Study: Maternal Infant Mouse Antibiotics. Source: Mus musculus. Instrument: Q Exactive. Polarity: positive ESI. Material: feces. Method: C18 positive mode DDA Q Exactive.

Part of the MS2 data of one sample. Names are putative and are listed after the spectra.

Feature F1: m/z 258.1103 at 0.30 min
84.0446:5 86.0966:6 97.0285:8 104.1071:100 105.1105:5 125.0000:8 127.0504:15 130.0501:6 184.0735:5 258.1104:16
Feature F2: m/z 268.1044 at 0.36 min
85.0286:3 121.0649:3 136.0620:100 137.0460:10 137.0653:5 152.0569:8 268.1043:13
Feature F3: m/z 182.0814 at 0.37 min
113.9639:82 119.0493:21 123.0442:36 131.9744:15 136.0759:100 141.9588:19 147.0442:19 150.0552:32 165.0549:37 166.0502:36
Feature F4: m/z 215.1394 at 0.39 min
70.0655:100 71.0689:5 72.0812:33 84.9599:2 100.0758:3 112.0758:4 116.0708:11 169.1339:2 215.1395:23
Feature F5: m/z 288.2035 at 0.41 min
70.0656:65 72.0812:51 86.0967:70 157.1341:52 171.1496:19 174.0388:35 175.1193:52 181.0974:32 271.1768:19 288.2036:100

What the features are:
F1 (258.1103): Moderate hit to Glycero-3-phosphocholine, C[N+](C)(C)CCOP(=O)([O-])OCC(O)CO; C8H20NO6P as [M+H]+. The formula is firmer than the structure.
Fragment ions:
  86.0966 = C5H12N+
  104.1071 = C5H14NO+
  125.0000 = C2H6O4P+
  184.0735 = C5H15NO4P+ loss of C3H6O2
  258.1104 = C8H21NO6P+ precursor
F2 (268.1044): Best structure, with high confidence: Adenosine, Nc1ncnc2c1ncn2C1OC(CO)C(O)C1O (C10H13N5O4, [M+H]+). Likely class: Purine nucleosides.
Fragment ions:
  136.0620 = C5H6N5+ protonated adenine
  137.0460 = C5H5N4O+
  152.0569 = C5H6N5O+
  268.1043 = C10H14N5O4+ precursor
Candidates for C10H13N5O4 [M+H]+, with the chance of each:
  Adenosine, Nc1ncnc2c1ncn2C1OC(CO)C(O)C1O: 0.91
  none of these: 0.09
F3 (182.0814): Ion formula C9H12NO3+; adduct and structure open. Likely class: Carboxylic acids and derivatives.
Fragment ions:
  119.0493 = C8H7O+ loss of CH5NO2
  123.0442 = C7H7O2+ loss of C2H5NO
  136.0759 = C8H10NO+ loss of CH2O2
  147.0442 = C9H7O2+ loss of H2O + NH3
  150.0552 = C8H8NO2+ loss of CH4O
  165.0549 = C9H9O3+ loss of NH3
  166.0502 = C8H8NO3+ loss of CH4
F4 (215.1394): Ion C10H19N2O3+, likely [M+H]+ of C10H18N2O3; structure open. Likely class: Carboxylic acids and derivatives.
Fragment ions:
  70.0655 = C4H8N+
  72.0812 = C4H10N+
  112.0758 = C6H10NO+
  116.0708 = C5H10NO2+ loss of C5H9NO
  215.1395 = C10H19N2O3+ precursor
F5 (288.2035): Ion C12H26N5O3+, likely [M+H]+ of C12H25N5O3; structure open. Likely class: Carboxylic acids and derivatives.
Fragment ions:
  70.0656 = C4H8N+
  72.0812 = C4H10N+
  86.0967 = C5H12N+
  157.1341 = C8H17N2O+
  171.1496 = C9H19N2O+
  175.1193 = C6H15N4O2+
  181.0974 = C9H13N2O2+
  271.1768 = C12H23N4O3+ loss of NH3
  288.2036 = C12H26N5O3+ precursor
Candidates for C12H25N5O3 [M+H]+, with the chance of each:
  Arginylleucine, CC(C)CC(NC(=O)C(N)CCCNC(=N)N)C(=O)O: 0.06
  LR dipeptide, CC(C)CC(N)C(=O)NC(CCCN=C(N)N)C(=O)O: 0.05
  none of these: 0.89
